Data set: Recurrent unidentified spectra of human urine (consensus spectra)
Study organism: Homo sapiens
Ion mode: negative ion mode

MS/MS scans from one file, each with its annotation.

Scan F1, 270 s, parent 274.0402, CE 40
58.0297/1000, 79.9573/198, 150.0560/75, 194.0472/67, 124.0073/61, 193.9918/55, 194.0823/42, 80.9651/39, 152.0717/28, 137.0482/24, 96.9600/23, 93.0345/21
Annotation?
Ion C10H12NO6S-, likely [M-H]- of C10H13NO6S; structure open. Class: Organic sulfuric acids and derivatives. (p = 0.94).
Chance of each structure for C10H13NO6S [M-H]-: COc1cc(CNC(C)=O)ccc1OS(=O)(=O)O (in silico): 0.15 | not listed: 0.85
Annotated peaks: 58.0297 C2H4NO- | 124.0073 C2H6NO3S- | 150.0560 C8H8NO2- | 194.0472 C9H8NO4- | 194.0823 C10H12NO3-

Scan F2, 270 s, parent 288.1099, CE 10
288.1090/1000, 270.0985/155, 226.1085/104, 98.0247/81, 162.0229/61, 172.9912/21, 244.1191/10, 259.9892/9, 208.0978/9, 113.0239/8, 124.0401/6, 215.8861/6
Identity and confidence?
Ion C12H18NO7-, likely [M-H]- of C12H19NO7; structure open. Class: Carboxylic acids and derivatives. (p = 0.90).
Annotated peaks: 98.0247 C4H4NO2- | 113.0239 C5H5O3- | 124.0401 C6H6NO2- | 208.0978 C11H14NO3- | 226.1085 C11H16NO4- | 244.1191 C11H18NO5- | 270.0985 C12H16NO6- | 288.1090 precursor

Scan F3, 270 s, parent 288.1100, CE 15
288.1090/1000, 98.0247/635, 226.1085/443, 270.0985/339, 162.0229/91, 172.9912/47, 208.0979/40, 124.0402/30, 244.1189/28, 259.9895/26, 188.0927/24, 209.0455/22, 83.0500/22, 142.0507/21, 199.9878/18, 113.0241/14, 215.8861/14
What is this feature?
Ion C12H18NO7-, likely [M-H]- of C12H19NO7; structure open. Class: Carboxylic acids and derivatives. (p = 0.90).
Annotated peaks: 98.0247 C4H4NO2- | 124.0402 C6H6NO2- | 208.0979 C11H14NO3- | 226.1085 C11H16NO4- | 244.1189 C11H18NO5- | 270.0985 C12H16NO6- | 288.1090 precursor

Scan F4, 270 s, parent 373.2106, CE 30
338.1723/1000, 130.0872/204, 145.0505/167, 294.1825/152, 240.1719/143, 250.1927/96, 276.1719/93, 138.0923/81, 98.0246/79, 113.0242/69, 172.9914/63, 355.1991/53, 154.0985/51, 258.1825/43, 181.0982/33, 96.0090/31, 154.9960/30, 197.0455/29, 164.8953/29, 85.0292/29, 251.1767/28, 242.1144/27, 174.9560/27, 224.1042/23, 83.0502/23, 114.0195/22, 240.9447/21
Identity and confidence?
Ion C16H29N4O6-, likely [M-H]- of C16H30N4O6; structure open. (p = 0.99).
Chance of each structure for C16H30N4O6 [M-H]-: Asp-Lys-Ile, CCC(C)C(NC(=O)C(CCCCN)NC(=O)C(N)CC(=O)O)C(=O)O: 0.06 | Asp-Lys-Leu, CC(C)CC(NC(=O)C(CCCCN)NC(=O)C(N)CC(=O)O)C(=O)O: 0.06 | not listed: 0.88
Annotated peaks: 98.0246 C4H4NO2- | 113.0242 C5H5O3- | 130.0872 C6H12NO2- | 138.0923 C8H12NO- | 145.0505 C6H9O4- | 154.0985 C7H12N3O- | 240.1719 C12H22N3O2- | 250.1927 C14H24N3O- | 258.1825 C12H24N3O3- | 276.1719 C15H22N3O2- | 294.1825 C15H24N3O3- | 338.1723 C16H24N3O5- | 355.1991 C16H27N4O5-

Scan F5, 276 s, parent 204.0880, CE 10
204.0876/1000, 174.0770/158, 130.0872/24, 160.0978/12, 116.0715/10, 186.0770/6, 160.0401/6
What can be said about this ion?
Ion C8H14NO5-, likely [M-H]- of C8H15NO5; structure open. Class: Carboxylic acids and derivatives. (p = 0.97).
Chance of each structure for C8H15NO5 [M-H]-: CC(C)C(NC(=O)C(O)CO)C(=O)O (in silico): 0.16 | not listed: 0.84
Annotated peaks: 116.0715 C5H10NO2- | 130.0872 C6H12NO2- | 160.0978 C7H14NO3- | 174.0770 C7H12NO4- | 204.0876 precursor

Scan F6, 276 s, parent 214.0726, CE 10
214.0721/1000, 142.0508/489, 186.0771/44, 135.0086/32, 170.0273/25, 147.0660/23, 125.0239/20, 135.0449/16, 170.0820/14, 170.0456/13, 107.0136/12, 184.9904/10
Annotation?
Ion C9H12NO5-, likely [M-H]- of C9H13NO5; structure open. (p = 0.74).
Annotated peaks: 125.0239 C6H5O3- | 142.0508 C6H8NO3- | 147.0660 C6H11O4- | 186.0771 C8H12NO4- | 214.0721 precursor

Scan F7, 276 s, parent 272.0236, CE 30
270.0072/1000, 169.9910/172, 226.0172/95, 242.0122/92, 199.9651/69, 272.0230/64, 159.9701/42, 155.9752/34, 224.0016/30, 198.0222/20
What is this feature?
The ion is best explained as C10H10NO6S-.
Annotated peaks: 159.9701 C4H2NO4S- | 169.9910 C6H4NO3S- | 226.0172 C9H8NO4S- | 242.0122 C9H8NO5S- | 272.0230 precursor

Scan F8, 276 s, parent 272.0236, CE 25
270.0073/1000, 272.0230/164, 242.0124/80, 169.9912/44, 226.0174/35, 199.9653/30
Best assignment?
The ion is best explained as C10H10NO6S-.
Annotated peaks: 169.9912 C6H4NO3S- | 242.0124 C9H8NO5S- | 272.0230 precursor

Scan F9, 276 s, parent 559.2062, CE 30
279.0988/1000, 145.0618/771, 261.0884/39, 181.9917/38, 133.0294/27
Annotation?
Ion formula C26H31N4O10-; adduct and structure open. Class: Carboxylic acids and derivatives. (p = 0.97).
Annotated peaks: 145.0618 C5H9N2O3- | 279.0988 C13H15N2O5-

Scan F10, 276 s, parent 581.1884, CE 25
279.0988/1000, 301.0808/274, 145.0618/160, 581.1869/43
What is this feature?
Ion formula C26H30N4NaO10-; adduct and structure open. This ion alone may not settle the call. (p = 0.95).
Annotated peaks: 145.0618 C5H9N2O3- | 581.1869 precursor

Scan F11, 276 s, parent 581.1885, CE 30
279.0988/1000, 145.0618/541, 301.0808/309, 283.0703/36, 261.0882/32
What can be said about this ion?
Ion formula C26H30N4NaO10-; adduct and structure open. This ion alone may not settle the call. (p = 0.95).
Annotated peaks: 145.0618 C5H9N2O3-

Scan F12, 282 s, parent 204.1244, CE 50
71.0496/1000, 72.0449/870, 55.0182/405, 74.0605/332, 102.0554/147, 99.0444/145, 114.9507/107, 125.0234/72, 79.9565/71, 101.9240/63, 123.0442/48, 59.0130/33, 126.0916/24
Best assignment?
Neutral formula C9H19NO4 ([M-H]-); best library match Dexpanthenol, SMILES CC(C)(CO)C(O)C(=O)NCCCO. (Lipids and lipid-like molecules / Fatty Acyls).
Annotated peaks: 55.0182 C3H3O- | 71.0496 C4H7O- | 72.0449 C3H6NO- | 74.0605 C3H8NO- | 99.0444 C5H7O2- | 102.0554 C4H8NO2- | 126.0916 C7H12NO-

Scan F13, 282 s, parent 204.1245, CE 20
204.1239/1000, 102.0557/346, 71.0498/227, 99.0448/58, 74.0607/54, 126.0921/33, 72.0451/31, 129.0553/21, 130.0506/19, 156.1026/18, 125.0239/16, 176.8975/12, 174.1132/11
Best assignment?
Ion formula C9H18NO4-; adduct and structure open. (p = 0.99).
Annotated peaks: 71.0498 C4H7O- | 72.0451 C3H6NO- | 74.0607 C3H8NO- | 99.0448 C5H7O2- | 102.0557 C4H8NO2- | 126.0921 C7H12NO- | 129.0553 C6H9O3- | 130.0506 C5H8NO3- | 156.1026 C8H14NO2- | 204.1239 precursor

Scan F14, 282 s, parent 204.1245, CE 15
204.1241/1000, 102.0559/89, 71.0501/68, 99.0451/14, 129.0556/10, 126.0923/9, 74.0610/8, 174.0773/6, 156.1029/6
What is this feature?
Ion formula C9H18NO4-; adduct and structure open. (p = 0.99).
Annotated peaks: 71.0501 C4H7O- | 74.0610 C3H8NO- | 99.0451 C5H7O2- | 102.0559 C4H8NO2- | 126.0923 C7H12NO- | 129.0556 C6H9O3- | 156.1029 C8H14NO2- | 174.0773 C7H12NO4- | 204.1241 precursor

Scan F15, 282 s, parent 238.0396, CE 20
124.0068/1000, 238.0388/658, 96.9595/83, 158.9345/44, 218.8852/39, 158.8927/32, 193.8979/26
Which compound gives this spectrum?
Ion C7H12NO6S-, likely [M-H]- of C7H13NO6S; structure open. (p = 0.94).
Chance of each structure for C7H13NO6S [M-H]-: 5-oxo-5-(2-sulfoethylamino)pentanoic acid, O=C(O)CCCC(=O)NCCS(=O)(=O)O (in silico): 0.15 | CC(CC(=O)NCCS(=O)(=O)O)C(=O)O (in silico): 0.03 | not listed: 0.82
Annotated peaks: 96.9595 HO4S- | 124.0068 C2H6NO3S- | 238.0388 precursor

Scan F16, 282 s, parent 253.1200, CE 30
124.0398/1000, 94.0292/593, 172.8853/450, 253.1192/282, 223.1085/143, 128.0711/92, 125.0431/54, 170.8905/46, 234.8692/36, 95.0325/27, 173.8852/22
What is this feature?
Ion C12H17N2O4-, likely [M-H]- of C12H18N2O4; structure open. (p = 0.96).
Chance of each structure for C12H18N2O4 [M-H]-: pyrraline, NC(CCCCn1c(C=O)ccc1CO)C(=O)O: 0.23 | Pyridosine, Cc1cc(=O)c(O)cn1CCCCC(N)C(=O)O: 0.06 | NC(CCCC[n+]1cc([O-])cc(CO)c1)C(=O)O: 0.03 | CCCCC(Nn1c(C=O)ccc1CO)C(=O)O: 0.03 | not listed: 0.65
Annotated peaks: 94.0292 C5H4NO- | 124.0398 C6H6NO2- | 128.0711 C6H10NO2- | 223.1085 C11H15N2O3- | 253.1192 precursor

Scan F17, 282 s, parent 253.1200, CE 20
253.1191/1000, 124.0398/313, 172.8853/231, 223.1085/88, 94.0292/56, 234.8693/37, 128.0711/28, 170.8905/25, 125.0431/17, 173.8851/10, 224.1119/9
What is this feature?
Ion C12H17N2O4-, likely [M-H]- of C12H18N2O4; structure open. (p = 0.94).
Chance of each structure for C12H18N2O4 [M-H]-: pyrraline, NC(CCCCn1c(C=O)ccc1CO)C(=O)O: 0.23 | Pyridosine, Cc1cc(=O)c(O)cn1CCCCC(N)C(=O)O: 0.06 | NC(CCCC[n+]1cc([O-])cc(CO)c1)C(=O)O: 0.03 | CCCCC(Nn1c(C=O)ccc1CO)C(=O)O: 0.03 | not listed: 0.65
Annotated peaks: 94.0292 C5H4NO- | 124.0398 C6H6NO2- | 128.0711 C6H10NO2- | 223.1085 C11H15N2O3- | 253.1191 precursor

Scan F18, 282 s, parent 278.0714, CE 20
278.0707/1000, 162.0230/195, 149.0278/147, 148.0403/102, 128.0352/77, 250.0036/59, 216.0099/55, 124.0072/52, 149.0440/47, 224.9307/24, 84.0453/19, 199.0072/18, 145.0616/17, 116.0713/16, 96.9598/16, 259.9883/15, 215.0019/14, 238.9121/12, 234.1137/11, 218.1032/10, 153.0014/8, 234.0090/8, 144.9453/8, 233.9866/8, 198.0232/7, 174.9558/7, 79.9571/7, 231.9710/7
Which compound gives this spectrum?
Ion C10H16NO6S-, likely [M-H]- of C10H17NO6S; structure open. Class: Carboxylic acids and derivatives. (p = 0.90).
Annotated peaks: 84.0453 C4H6NO- | 96.9598 HO4S- | 116.0713 C5H10NO2- | 124.0072 C2H6NO3S- | 128.0352 C5H6NO3- | 148.0403 C8H6NO2- | 149.0278 C5H9O3S- | 153.0014 C7H5O2S- | 162.0230 C5H8NO3S- | 199.0072 C8H7O4S- | 215.0019 C8H7O5S- | 216.0099 C8H8O5S-• | 218.1032 C9H16NO5- | 234.0090 C7H8NO6S- | 278.0707 precursor

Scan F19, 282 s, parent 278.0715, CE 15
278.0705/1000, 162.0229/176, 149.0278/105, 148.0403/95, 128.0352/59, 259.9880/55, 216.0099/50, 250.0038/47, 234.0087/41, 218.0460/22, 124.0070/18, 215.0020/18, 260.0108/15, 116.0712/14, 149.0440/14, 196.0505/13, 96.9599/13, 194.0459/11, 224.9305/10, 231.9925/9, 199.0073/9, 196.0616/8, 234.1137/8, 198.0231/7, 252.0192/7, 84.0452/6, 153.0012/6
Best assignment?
Ion C10H16NO6S-, likely [M-H]- of C10H17NO6S; structure open. Class: Carboxylic acids and derivatives. (p = 0.90).
Annotated peaks: 96.9599 HO4S- | 116.0712 C5H10NO2- | 124.0070 C2H6NO3S- | 128.0352 C5H6NO3- | 148.0403 C8H6NO2- | 149.0278 C5H9O3S- | 162.0229 C5H8NO3S- | 194.0459 C9H8NO4- | 196.0616 C9H10NO4- | 199.0073 C8H7O4S- | 215.0020 C8H7O5S- | 216.0099 C8H8O5S-• | 234.0087 C7H8NO6S- | 278.0705 precursor

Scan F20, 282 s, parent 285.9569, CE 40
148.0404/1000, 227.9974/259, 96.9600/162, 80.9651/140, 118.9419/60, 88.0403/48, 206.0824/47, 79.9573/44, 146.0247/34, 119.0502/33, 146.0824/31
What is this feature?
No confident match or formula.

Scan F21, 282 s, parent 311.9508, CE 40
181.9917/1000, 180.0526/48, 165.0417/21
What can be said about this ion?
Not annotated.

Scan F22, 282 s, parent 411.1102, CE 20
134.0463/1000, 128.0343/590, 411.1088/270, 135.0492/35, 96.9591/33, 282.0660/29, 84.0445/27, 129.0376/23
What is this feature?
Ion C15H19N6O6S-, likely [M-H]- of C15H20N6O6S; structure open. Class: 5'-deoxyribonucleosides. (p = 0.95)
